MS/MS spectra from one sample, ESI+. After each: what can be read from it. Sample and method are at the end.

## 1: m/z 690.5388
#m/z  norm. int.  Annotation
79.054  1
81.070  3
86.096  26  C5H12N+
87.100  2
93.069  2
95.085  2
104.107  2
121.099  1
125.000  25
143.010  2
184.073  100
185.077  7
280.265  2
547.471  8
548.478  5  C31H67NO4P+ (C7H10O3 lost)
549.487  1
688.495  2
690.540  3  C38H77NO7P+ precursor
[M+H]+ of PC O-30:1, C38H76NO7P. Elutes at 325 s.

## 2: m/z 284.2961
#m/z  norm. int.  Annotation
79.049  5
80.012  1
82.067  3  C5H8N+
83.087  6  C6H11+
84.081  13  C5H10N+
93.078  2
94.065  2
95.089  2
96.079  3  C6H10N+ (C12H28O lost)
97.102  4  C7H13+ (C11H25NO lost)
98.096  3  C6H12N+ (C12H26O lost)
108.080  1
116.987  2
224.228  1
231.181  1
242.272  2
266.284  13  C18H36N+ (H2O lost)
284.296  100  C18H38NO+ precursor
Ion formula C18H38NO+; adduct and structure open. Elutes at 281 s.
Chance of each structure for C18H37NO [M+H]+: 1-deoxy-3-dehydrosphinganine, CCCCCCCCCCCCCCCC(=O)C(C)N, p=6%; none of these, p=94%

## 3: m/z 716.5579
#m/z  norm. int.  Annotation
81.070  1
83.085  1
86.097  25  C5H12N+
98.985  2
104.108  1
125.000  21
143.009  1
184.074  100
185.079  5
577.521  2
716.563  2  C40H79NO7P+ precursor
C40H79NO7P+; most likely C40H78NO7P as [M+H]+. No structure assigned. Likely class: Glycerophospholipids. Elutes at 346 s.

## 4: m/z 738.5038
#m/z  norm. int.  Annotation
79.054  2
81.069  4  C6H9+
83.085  3
86.096  27  C5H12N+
91.054  2
93.070  3
95.085  4
98.984  1
104.106  2
109.101  1
121.100  2
125.000  22
184.074  100
185.077  4
186.077  2
311.260  2
597.487  3
598.490  2
Ion formula probably C41H73NO8P+. Elutes at 325 s.

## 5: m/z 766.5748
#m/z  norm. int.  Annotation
81.069  1
86.097  25  C5H12N+
91.055  1
98.985  1
104.107  2
125.000  18
184.074  100
185.078  6
766.579  2  C44H81NO7P+ precursor
Ion formula C44H81NO7P+; adduct and structure open. Likely class: Glycerophospholipids. Elutes at 346 s.

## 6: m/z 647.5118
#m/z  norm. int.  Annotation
86.097  29  C5H12N+
87.100  2
98.986  2
104.108  2
125.000  26
143.011  2
184.074  100
185.078  6
230.251  1
647.507  3  C35H72N2O6P+ precursor
C35H72N2O6P+; most likely C35H71N2O6P as [M+H]+. No structure assigned. Likely class: Sphingolipids. Elutes at 247 s.

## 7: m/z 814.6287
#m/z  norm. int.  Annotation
86.096  18  C5H12N+
87.099  1
104.107  2
125.000  16
184.074  100
185.077  5
186.080  1
C46H89NO8P+; most likely C46H88NO8P as [M+H]+. No structure assigned. Likely class: Glycerophospholipids. Elutes at 320 s.

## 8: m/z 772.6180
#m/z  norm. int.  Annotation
81.070  2
86.096  25  C5H12N+
87.099  1
91.054  1
93.070  1
95.085  2
104.108  2
107.086  1
125.000  18
143.010  2
184.074  100
185.078  5
186.078  1
629.549  2
[M+H]+ of PC O-36:2, C44H86NO7P. Elutes at 294 s.

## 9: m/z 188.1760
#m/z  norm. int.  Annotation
82.014  6
84.083  13  C5H10N+ (C4H12N2O lost)
98.096  26  C6H12N+ (C3H10N2O lost)
99.099  6
100.076  100  C5H10NO+ (C4H12N2 lost)
101.081  18
101.915  5
119.077  3
158.972  6
170.158  17
171.152  10
188.179  28
C9H22N3O+; most likely C9H21N3O as [M+H]+. No structure assigned. Elutes at 20 s.

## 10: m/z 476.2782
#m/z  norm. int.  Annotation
79.054  75  C6H7+
81.070  63  C6H9+
83.048  15  C5H7O+
86.096  28  C5H12N+
91.054  65  C7H7+
93.070  100  C7H9+
95.086  43  C7H11+
98.984  18  H4O4P+
104.108  20  C5H14NO+
105.044  25
107.086  50  C8H11+
109.103  19  C8H13+
119.086  69  C9H11+
125.000  37
133.102  17  C10H13+
184.074  26
335.260  66  C21H35O3+ (C2H8NO4P lost)
336.260  15
Ion formula C23H43NO7P+; adduct and structure open. Likely class: Glycerophospholipids. Elutes at 166 s.

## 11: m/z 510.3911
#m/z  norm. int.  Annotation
79.053  9  C6H7+
81.070  20  C6H9+
83.085  18  C6H11+
86.097  100  C5H12N+
89.059  7
95.085  21  C7H11+
97.101  8  C7H13+
98.984  39  H4O4P+
104.107  47  C5H14NO+
121.102  11  C9H13+
125.000  91
184.073  95
339.289  17
366.307  9
367.320  75  C23H43O3+ (C3H14NO3P lost)
368.326  25
508.375  23
510.393  18  C26H57NO6P+ precursor
C26H57NO6P+; most likely C26H56NO6P as [M+H]+. No structure assigned. Likely class: Glycerophospholipids. Elutes at 203 s.

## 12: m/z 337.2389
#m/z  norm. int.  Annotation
79.055  60  C6H7+
81.071  62  C6H9+
91.055  100  C7H7+
93.070  47  C7H9+
95.049  28  C6H7O+
95.086  20  C7H11+
105.045  22
105.070  65  C8H9+
117.070  59  C9H9+
119.086  40  C9H11+
123.082  16  C8H11O+
129.073  30
131.086  33  C10H11+
141.071  25  C11H9+ (C9H24O4 lost)
143.086  35  C11H11+ (C9H22O4 lost)
145.104  30
157.102  14  C12H13+ (C8H20O4 lost)
229.195  18  C17H25+ (C3H8O4 lost)
Ion formula C20H33O4+; adduct and structure open. Elutes at 157 s.
Chance of each structure: dinoprost, CCCCCC(O)C=CC1C(O)CC(O)C1CC=CCCCC(=O)O as [M+H-H2O]+, p=30%; Prostaglandin F2-alpha 1,11-lactone, CCCCCC(O)C=CC1C2CC(O)C1CC=CCCCC(=O)O2 as [M+H]+, p=6%; Prostaglandin F2-alpha 1,9-lactone, CCCCCC(O)C=CC1C(O)CC2OC(=O)CCCC=CCC21 as [M+H]+, p=6%; none of these, p=58%

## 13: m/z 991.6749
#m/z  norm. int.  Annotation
86.097  15  C5H12N+
104.107  32  C5H14NO+
105.110  2
125.001  10
184.075  100
185.078  6
186.080  1
258.109  1
313.274  3
339.291  1
478.333  2
496.342  22
497.344  6
Ion formula C48H101N2O14P2+; adduct and structure open. Likely class: Glycerophospholipids. Elutes at 179 s.

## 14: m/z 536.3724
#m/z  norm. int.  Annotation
79.054  9  C6H7+
81.070  23  C6H9+
83.086  22  C6H11+
86.097  7  C5H12N+
91.057  7
93.071  12  C7H9+
95.086  20  C7H11+
97.103  8  C7H13+
98.984  7  H4O4P+
109.101  8  C8H13+
121.101  6  C9H13+
184.075  7
364.358  9  C24H46NO+ (C3H9O6P lost)
393.338  23  C25H45O3+ (C2H10NO4P lost)
394.342  9
395.353  100  C25H47O3+ (C2H8NO4P lost)
396.358  28
533.397  9
Ion formula C27H55NO7P+; adduct and structure open. Likely class: Glycerophospholipids. Elutes at 211 s.

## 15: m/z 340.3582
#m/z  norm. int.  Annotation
79.053  1
81.070  2  C6H9+
85.101  1
88.076  37  C4H10NO+
89.080  1
94.068  1
95.085  1
100.074  1
114.125  1
284.297  1
298.322  1
338.341  5
340.358  100  C22H46NO+ precursor
C22H46NO+; most likely C22H45NO as [M+H]+. No structure assigned. Elutes at 299 s.
Chance of each structure for C22H45NO [M+H]+: 4-octadecylmorpholine, CCCCCCCCCCCCCCCCCCN1CCOCC1, p=14%; none of these, p=86%

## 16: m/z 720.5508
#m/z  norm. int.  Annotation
79.053  1
81.071  1
86.096  23  C5H12N+
87.100  2
95.085  2
98.984  2
104.106  3
125.000  24
143.009  2
184.073  100
185.076  5
577.518  3
720.555  1  C39H79NO8P+ precursor
Ion formula C39H79NO8P+; adduct and structure open. Likely class: Glycerophospholipids. Elutes at 343 s.

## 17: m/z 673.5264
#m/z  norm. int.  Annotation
83.086  1
86.097  26  C5H12N+
98.983  2
104.107  2
109.102  1
125.000  27
143.011  2
184.074  100
185.077  4
270.317  9  C18H40N+
271.321  3
311.257  1
673.524  3  C37H74N2O6P+ precursor
C37H74N2O6P+; most likely C37H73N2O6P as [M+H]+. No structure assigned. Elutes at 252 s.

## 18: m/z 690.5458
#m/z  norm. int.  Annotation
79.054  1
81.070  2
83.085  1
86.097  26  C5H12N+
87.099  2
95.085  1
98.985  2
104.108  2
125.000  24
143.010  1
184.075  100
185.078  5
186.080  1
547.474  2
548.471  1
[M+H]+ of PC O-30:1, C38H76NO7P. Elutes at 322 s.

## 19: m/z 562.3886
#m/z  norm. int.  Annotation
79.054  7  C6H7+
81.069  30  C6H9+
83.085  15  C6H11+
91.055  4  C7H7+
93.070  6  C7H9+
95.087  24  C7H11+
107.086  4
109.101  8  C8H13+
119.086  4
121.103  4
135.117  6  C10H15+
184.074  5
390.378  5  C26H48NO+ (C3H9O6P lost)
419.357  4
421.370  100  C27H49O3+ (C2H8NO4P lost)
422.374  36
423.376  6
562.394  8  C29H57NO7P+ precursor
Ion formula C29H57NO7P+; adduct and structure open. Likely class: Glycerophospholipids. Elutes at 221 s.

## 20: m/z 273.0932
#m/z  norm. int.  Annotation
202.079  10
203.085  3
205.064  4  C15H9O+ (C4H4O lost)
215.087  5  C17H11+ (C2H2O2 lost)
216.093  3
217.103  3  C17H13+ (C2O2 lost)
218.074  10
226.079  12
227.086  7  C18H11+ (CH2O2 lost)
228.093  3
231.083  3  C17H11O+ (C2H2O lost)
243.083  8  C18H11O+ (CH2O lost)
244.088  7
245.095  5  C18H13O+ (CO lost)
255.080  16  C19H11O+ (H2O lost)
256.083  2
271.076  12
273.093  100  C19H13O2+ precursor
Ion formula C19H13O2+; adduct and structure open. Elutes at 160 s.

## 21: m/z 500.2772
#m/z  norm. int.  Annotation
79.054  100  C6H7+
81.069  57  C6H9+
86.097  60  C5H12N+
91.055  98  C7H7+
93.070  85  C7H9+
95.049  33  C6H7O+
95.085  41  C7H11+
98.985  77  H4O4P+
104.109  39  C5H14NO+
105.070  52  C8H9+
107.085  41  C8H11+
119.084  60  C9H11+
125.001  78
131.085  42  C10H11+
184.072  66
185.077  62
186.079  43
359.259  68  C23H35O3+ (C2H8NO4P lost)
Ion formula C25H43NO7P+; adduct and structure open. Likely class: Glycerophospholipids. Elutes at 168 s.

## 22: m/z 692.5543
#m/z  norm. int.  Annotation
86.096  27  C5H12N+
87.099  2
98.985  2
104.106  3
125.000  27
126.001  1
143.011  2
184.073  100
185.077  9
186.081  1
690.541  3
692.558  3  C38H79NO7P+ precursor
[M+H]+ of PC O-30:0, C38H78NO7P. Elutes at 343 s.

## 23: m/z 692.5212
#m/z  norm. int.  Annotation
86.096  26  C5H12N+
87.100  2
98.984  2
104.107  3
125.000  22
143.009  3
184.074  100
185.077  6
692.522  2  C37H75NO8P+ precursor
[M+H]+ of PC 29:0, C37H74NO8P. Elutes at 310 s.

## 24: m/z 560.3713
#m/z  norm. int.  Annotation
79.054  24  C6H7+
81.070  35  C6H9+
83.085  9  C6H11+
86.097  13  C5H12N+
91.055  11  C7H7+
93.070  25  C7H9+
95.086  18  C7H11+
98.984  11  H4O4P+
105.069  7  C8H9+
107.086  12  C8H11+
121.104  6
125.001  8
131.086  9  C10H11+
184.077  15
417.340  7  C27H45O3+ (C2H10NO4P lost)
419.353  100  C27H47O3+ (C2H8NO4P lost)
420.356  25
560.370  10  C29H55NO7P+ precursor
Ion formula C29H55NO7P+; adduct and structure open. Likely class: Glycerophospholipids. Elutes at 205 s.

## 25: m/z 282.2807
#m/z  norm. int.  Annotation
79.053  21  C6H7+
81.071  41  C6H9+
83.086  100  C6H11+ (C12H25NO lost)
93.074  24
95.086  34  C7H11+ (C11H25NO lost)
96.054  20
97.099  18  C7H13+ (C11H23NO lost)
100.075  40  C5H10NO+ (C13H26 lost)
107.086  18  C8H11+ (C10H25NO lost)
114.090  16  C6H12NO+ (C12H24 lost)
114.131  15
125.094  22
128.148  14
175.910  14
184.918  13
226.218  20  C14H28NO+ (C4H8 lost)
247.244  19  C18H31+ (H2O + NH3 lost)
282.280  41  C18H36NO+ precursor
Ion formula C18H36NO+; adduct and structure open. Elutes at 226 s.

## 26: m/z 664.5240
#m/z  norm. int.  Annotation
86.096  24  C5H12N+
98.984  2
104.106  3
125.000  23
184.073  100
185.078  4
186.080  3
662.510  1
662.752  2
664.524  5  C36H75NO7P+ precursor
[M+H]+ of PC O-28:0, C36H74NO7P. Elutes at 311 s.

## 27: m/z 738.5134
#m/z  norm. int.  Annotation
79.055  2
81.071  4
83.087  2
86.097  26  C5H12N+
87.100  3
91.055  2
93.071  3
95.087  4
104.108  2
107.087  1
125.000  23
184.075  100
185.078  9
186.081  3
311.262  2
597.490  4  C39H65O4+ (C2H8NO4P lost)
598.495  2
734.567  2
Ion formula probably C41H73NO8P+. Elutes at 328 s.

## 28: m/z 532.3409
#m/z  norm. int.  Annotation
79.054  47  C6H7+
81.070  69  C6H9+
83.086  11  C6H11+
86.097  18  C5H12N+
91.054  29  C7H7+
93.070  37  C7H9+
95.086  35  C7H11+
98.985  9  H4O4P+
104.107  10  C5H14NO+
105.046  11
105.070  11  C8H9+
107.086  15  C8H11+
109.101  10  C8H13+
121.101  12  C9H13+
125.001  12
184.074  23
391.322  100  C25H43O3+ (C2H8NO4P lost)
392.326  24
Ion formula C27H51NO7P+; adduct and structure open. Likely class: Glycerophospholipids. Elutes at 189 s.

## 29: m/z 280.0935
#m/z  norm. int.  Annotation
80.947  2
82.942  2
84.082  2
86.097  54  C5H12N+ (C3H8NaO6P lost)
87.096  2
96.922  5
104.107  72  C5H14NO+ choline
105.104  3
106.113  2
136.011  3
146.982  3
148.933  2
164.931  35
180.115  2
204.923  4
221.020  100  C5H11NaO6P+ from *CCOP(=O)([O-])OCC(O)CO
222.026  8
280.094  40  C8H20NNaO6P+ precursor
Best structure, with high confidence: Glycero-3-phosphocholine, C[N+](C)(C)CCOP(=O)([O-])OCC(O)CO (C8H20NO6P, [M+Na]+). Likely class: Glycerophospholipids. Elutes at 16 s.
Chance of each structure for C8H20NO6P [M+Na]+: Glycero-3-phosphocholine, C[N+](C)(C)CCOP(=O)([O-])OCC(O)CO, p=95%; none of these, p=5%

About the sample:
Organism or sample type: Mus musculus
MS platform: maXis
Preparation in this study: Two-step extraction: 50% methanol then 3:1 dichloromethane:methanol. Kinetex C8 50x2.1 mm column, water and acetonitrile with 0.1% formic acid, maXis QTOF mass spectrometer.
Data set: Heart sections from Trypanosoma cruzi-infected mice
